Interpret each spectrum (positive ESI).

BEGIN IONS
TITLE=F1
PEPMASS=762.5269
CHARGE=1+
81.070 43 C6H9+
95.086 40 C7H11+
184.073 154
237.222 33
573.486 999 C37H65O4+
621.486 36
END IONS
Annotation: phosphatidylglycerol (or its isomer BMP); PG 34:3; C40H73O10P; [M+NH4]+. Only the total of carbons and double bonds is known. Observed at 6.9 min. Energy setting: 25.

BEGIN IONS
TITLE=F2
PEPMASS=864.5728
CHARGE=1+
81.070 108 C6H9+
86.097 111 C5H12N+
91.055 58 C7H7+
105.070 65 C8H9+
121.101 60 C9H13+
184.073 780 C5H15NO4P+
203.179 68 C15H23+
269.228 61 C20H29+
301.240 65
361.273 550
389.304 999 C25H41O3+
593.414 107
675.524 61
681.502 226 C43H70O4P+
717.406 102
776.478 99
805.488 164
864.577 89 precursor
END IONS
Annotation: Likely formula C48H82NO10P ([M+H]+, ion C48H83NO10P+). Likely class: Glycerophospholipids. Observed at 7.0 min. Energy setting: 25.

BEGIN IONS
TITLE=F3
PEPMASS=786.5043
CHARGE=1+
79.055 65 C6H7+
81.070 54 C6H9+
86.097 42 C5H12N+
91.054 55 C7H7+
93.070 81 C7H9+
95.086 57 C7H11+
105.070 39
107.086 53 C8H11+
109.101 32
119.086 47 C9H11+
121.101 68 C9H13+
131.085 49 C10H11+
133.101 35
135.116 31
145.101 33
184.073 999 C5H15NO4P+
335.258 31
645.487 843
END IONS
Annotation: Ion formula C45H73NO8P+; adduct and structure open. Likely class: Glycerophospholipids. Observed at 7.0 min. Energy setting: 25.

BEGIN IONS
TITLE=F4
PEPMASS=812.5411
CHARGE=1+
81.070 55 C6H9+
86.097 44
91.055 45 C7H7+
95.086 75 C7H11+
109.101 34
119.086 49 C9H11+
121.101 31
133.101 44 C10H13+
184.073 999 C5H15NO4P+
185.077 43
203.179 48 C15H23+
337.272 308
623.502 629
627.527 44
754.542 69 C42H77NO8P+ loss of C2H2O2
END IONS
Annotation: Ion formula C44H79NO10P+; adduct and structure open. Likely class: Glycerophospholipids. Observed at 7.0 min. Energy setting: 25.

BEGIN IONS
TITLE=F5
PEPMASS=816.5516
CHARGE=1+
86.097 43 C5H12N+
184.073 999 C5H15NO4P+
816.563 40 precursor
END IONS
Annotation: Ion formula probably C47H79NO8P+. Observed at 7.0 min. Energy setting: 25.

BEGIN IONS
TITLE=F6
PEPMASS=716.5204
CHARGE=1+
86.097 43 C5H12N+
184.073 999 C5H15NO4P+
306.278 61 C20H36NO+
716.519 74 precursor
END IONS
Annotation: Ion formula C39H75NO8P+; adduct and structure open. Likely class: Glycerophospholipids. Observed at 7.0 min. Energy setting: 25.

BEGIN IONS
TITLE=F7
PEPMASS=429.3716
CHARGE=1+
83.086 34
85.101 40
95.085 44 C7H11+
149.096 71 C10H13O+
163.111 175 C11H15O+
165.091 999 C10H13O2+
175.111 69 C12H15O+
177.091 73 C11H13O2+
191.106 117
201.126 47
205.122 145 C13H17O2+
219.138 113 C14H19O2+
233.153 40
289.215 35
303.233 36
338.343 84
401.338 48
429.372 636 precursor
END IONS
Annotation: Ion formula C29H49O2+; adduct and structure open. Likely class: Prenol lipids. Observed at 7.0 min. Energy setting: 25.

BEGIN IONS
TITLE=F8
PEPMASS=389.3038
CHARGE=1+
79.054 195 C6H7+
81.070 280 C6H9+
83.086 100 C6H11+
91.054 147 C7H7+
93.070 216 C7H9+
95.086 195 C7H11+
105.070 106 C8H9+
107.085 147 C8H11+
109.101 92 C8H13+
117.070 56 C9H9+
119.086 124 C9H11+
121.101 146 C9H13+
123.117 59 C9H15+
131.085 93 C10H11+
133.101 63 C10H13+
135.117 132 C10H15+
156.920 55
389.303 999 precursor
END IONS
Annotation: Ion formula C25H41O3+; adduct and structure open. Observed at 7.1 min. Energy setting: 25.

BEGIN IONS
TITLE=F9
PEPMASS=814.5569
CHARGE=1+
81.070 43 C6H9+
95.086 44 C7H11+
119.085 35
184.073 130 C5H15NO4P+
203.179 39
339.288 999 C21H39O3+
361.272 447
END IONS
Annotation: Ion formula probably C44H81NO10P+. Observed at 7.1 min. Energy setting: 25.

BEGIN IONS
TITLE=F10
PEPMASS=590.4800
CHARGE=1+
109.101 34
124.006 156 C2H6NO3S+
146.981 33
301.235 34
334.240 757
348.255 141
352.251 999 C17H38NO4S+
366.266 166 C18H40NO4S+
531.241 43
572.469 248 C33H66NO4S+ loss of H2O
590.471 41
END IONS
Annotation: Likely formula C33H67NO5S ([M+H]+, ion C33H68NO5S+). Likely class: Fatty Acyls. Observed at 7.1 min. Energy setting: 25.
Chance of each structure for C33H67NO5S [M+H]+: 2-(hexadecanoylamino)-3-hydroxyheptadecane-1-sulfonic acid, CCCCCCCCCCCCCCCC(=O)NC(CS(=O)(=O)O)C(O)CCCCCCCCCCCCCC: 0.13; CC(C)CCCCCCCCCCCCC(=O)NC(CS(=O)(=O)O)C(O)CCCCCCCCCCCC(C)C (in silico): 0.03; not listed: 0.84

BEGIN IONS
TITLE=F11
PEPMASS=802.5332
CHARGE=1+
86.097 217 C5H12N+
146.981 682 C2H5NaO4P+
184.073 108
465.237 31
597.487 217
619.469 999
743.461 443 C41H69NaO8P+ loss of C3H9N
802.534 442 precursor
END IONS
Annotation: Ion formula C44H78NNaO8P+; adduct and structure open. Observed at 7.2 min. Energy setting: 25.

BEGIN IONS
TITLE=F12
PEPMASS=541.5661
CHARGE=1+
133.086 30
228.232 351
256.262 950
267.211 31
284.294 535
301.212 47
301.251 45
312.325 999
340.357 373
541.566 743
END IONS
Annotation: No annotation. Observed at 7.2 min. Energy setting: 25.

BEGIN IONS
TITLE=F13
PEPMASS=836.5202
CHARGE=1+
79.055 98 C6H7+
81.070 65 C6H9+
91.054 140 C7H7+
93.070 107 C7H9+
95.086 54 C7H11+
105.070 75 C8H9+
107.086 51 C8H11+
117.070 78 C9H9+
119.085 87 C9H11+
121.101 37
129.070 40 C10H9+
131.085 102 C10H11+
133.101 57 C10H13+
145.101 70 C11H13+
159.116 43 C12H15+
354.278 45
385.273 57
695.502 999
END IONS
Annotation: Level 3: PE 44:12 | C49H74NO8P | [M+H]+. Observed at 7.2 min. Energy setting: 25.

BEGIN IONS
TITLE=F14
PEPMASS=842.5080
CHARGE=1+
86.097 257 C5H12N+
162.955 368 C2H5KO4P+
184.073 999
262.252 105 C18H32N+
339.288 87
361.274 48 C23H37O3+
659.442 115
783.435 581 C43H69KO8P+ loss of C3H9N
842.501 249 precursor
END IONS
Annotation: [M+K]+ of PC 38:7, C46H78NO8P. This ion alone may not settle the call. Observed at 7.3 min. Energy setting: 25.

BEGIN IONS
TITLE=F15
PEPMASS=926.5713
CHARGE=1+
79.055 44 C6H7+
81.070 79 C6H9+
91.055 43 C7H7+
93.070 44 C7H9+
95.086 71 C7H11+
107.086 44 C8H11+
109.102 51 C8H13+
119.086 41 C9H11+
121.101 49 C9H13+
135.117 41 C10H15+
265.251 38
301.232 39
337.273 85 C21H37O3+
338.276 99
339.289 73 C21H39O3+
623.496 40
627.528 39
649.517 999
END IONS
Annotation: PI 40:7, C49H81O13P, [M+NH4]+; phosphatidylinositol by its class-specific fragments. Sum composition; the individual chains are not resolved. Observed at 7.3 min. Energy setting: 25.

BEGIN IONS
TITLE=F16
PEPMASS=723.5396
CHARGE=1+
86.097 135 C5H12N+
146.981 117
540.473 999 C34H63NNaO2+
664.466 752 C36H68NNaO6P+ loss of C3H9N
723.539 336 precursor
END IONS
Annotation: [M+Na]+ of SM 34:2;O2, C39H77N2O6P. Observed at 7.3 min. Energy setting: 25.

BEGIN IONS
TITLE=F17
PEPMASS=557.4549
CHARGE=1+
109.101 999 C8H13+
127.112 221 C8H15O+
145.101 38
175.111 45 C12H15O+
221.153 193 C14H21O2+
301.216 187 C20H29O2+
END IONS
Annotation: Ion formula C36H61O4+; adduct and structure open. Observed at 7.4 min. Energy setting: 25.

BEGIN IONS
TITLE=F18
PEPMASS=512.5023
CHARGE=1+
128.120 13
256.263 324 C16H34NO+
274.273 16
283.262 259 C18H35O2+
512.503 999 precursor
END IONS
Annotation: Ion formula C32H66NO3+; adduct and structure open. Observed at 7.4 min. Energy setting: 25.

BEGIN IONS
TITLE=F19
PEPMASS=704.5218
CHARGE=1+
86.097 35
184.073 999 C5H15NO4P+
END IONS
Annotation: Likely formula C38H74NO8P ([M+H]+, ion C38H75NO8P+). Likely class: Glycerophospholipids. Observed at 7.4 min. Energy setting: 25.

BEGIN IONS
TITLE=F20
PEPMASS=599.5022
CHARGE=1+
79.055 78 C6H7+
81.070 178 C6H9+
83.086 100 C6H11+
85.102 118 C6H13+
91.054 158 C7H7+
93.070 82 C7H9+
95.086 256 C7H11+
97.102 71 C7H13+
105.070 115 C8H9+
109.101 133 C8H13+
119.085 142 C9H11+
123.117 75 C9H15+
133.101 106 C10H13+
203.179 156 C15H23+
239.236 96 C16H31O+
313.273 999 C19H37O3+
367.284 75 C22H39O4+
599.502 873 precursor
END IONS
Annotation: Ion formula probably C39H67O4+. Observed at 7.5 min. Energy setting: 25.

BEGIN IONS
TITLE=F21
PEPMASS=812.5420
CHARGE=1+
81.070 41 C6H9+
91.055 40
93.070 31
95.086 49 C7H11+
131.086 30
184.073 93
313.273 84 C19H37O3+
623.502 999
END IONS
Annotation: Fragments are those of a phosphatidylglycerol (or its isomer BMP). Mass fits PG 38:6, C44H75O10P, as [M+NH4]+. Only the total of carbons and double bonds is known. Observed at 7.5 min. Energy setting: 25.

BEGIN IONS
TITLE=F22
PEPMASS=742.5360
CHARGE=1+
86.097 43 C5H12N+
184.073 999 C5H15NO4P+
742.537 44 precursor
END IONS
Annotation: Likely formula C41H76NO8P ([M+H]+, ion C41H77NO8P+). Likely class: Glycerophospholipids. Observed at 7.6 min. Energy setting: 25.

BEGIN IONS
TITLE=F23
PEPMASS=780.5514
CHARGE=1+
86.097 42 C5H12N+
184.073 999
780.551 46 precursor
END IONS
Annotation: Ion formula C42H80NNaO8P+; adduct and structure open. Likely class: Glycerophospholipids. This ion alone may not settle the call. Observed at 7.6 min. Energy setting: 25.

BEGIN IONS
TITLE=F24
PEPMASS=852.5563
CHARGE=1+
81.070 44 C6H9+
95.086 46 C7H11+
109.101 31
239.236 35
575.502 999 C37H67O4+
669.484 88 C38H70O7P+
793.477 33
END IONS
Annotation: Likely formula C43H79O13P ([M+NH4]+, ion C43H83NO13P+). Likely class: Glycerophospholipids. Observed at 7.6 min. Energy setting: 25.

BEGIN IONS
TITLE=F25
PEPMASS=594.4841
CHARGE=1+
86.097 42 C5H12N+
104.107 999 C5H14NO+
184.073 125 C5H15NO4P+
594.485 559 precursor
END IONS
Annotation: Ion formula C32H69NO6P+; adduct and structure open. Likely class: Glycerophospholipids. Observed at 7.6 min. Energy setting: 25.

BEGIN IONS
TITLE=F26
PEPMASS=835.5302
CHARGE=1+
81.070 77 C6H9+
83.086 37
95.086 94 C7H11+
109.101 59 C8H13+
123.117 43 C9H15+
239.236 40 C16H31O+
263.236 42 C18H31O+
313.273 30
575.502 999 C37H67O4+
END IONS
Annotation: Likely formula C43H79O13P ([M+H]+, ion C43H80O13P+). Likely class: Glycerophospholipids. Observed at 7.6 min. Energy setting: 25.

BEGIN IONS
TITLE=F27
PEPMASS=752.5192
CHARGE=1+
86.097 158 C5H12N+
146.981 345 C2H5NaO4P+
184.073 999
547.471 120
569.453 435
693.445 238 C37H67NaO8P+ loss of C3H9N
752.518 309 precursor
END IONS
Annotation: Ion formula C40H76NNaO8P+; adduct and structure open. Observed at 7.6 min. Energy setting: 25.

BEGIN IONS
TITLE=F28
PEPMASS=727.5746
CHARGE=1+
86.097 39
184.073 999 C5H15NO4P+
END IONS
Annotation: Likely formula C41H79N2O6P ([M+H]+, ion C41H80N2O6P+). Observed at 7.6 min. Energy setting: 25.

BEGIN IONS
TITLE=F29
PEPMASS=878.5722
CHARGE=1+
81.070 52 C6H9+
95.086 49 C7H11+
109.101 37
184.073 32
265.252 38
579.531 33
601.518 999 C39H69O4+
END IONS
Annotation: phosphatidylinositol; PI 36:3; C45H81O13P; [M+NH4]+. Observed at 7.7 min. Energy setting: 25.

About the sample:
Organism or sample type: Mus musculus
Instrument: Thermo Q Exactive Plus Orbitrap
Method: positive mode, reversed phase C18
Genotype: wild type
Material: liver
Treatment: 24 h fasting, no NAC
Sample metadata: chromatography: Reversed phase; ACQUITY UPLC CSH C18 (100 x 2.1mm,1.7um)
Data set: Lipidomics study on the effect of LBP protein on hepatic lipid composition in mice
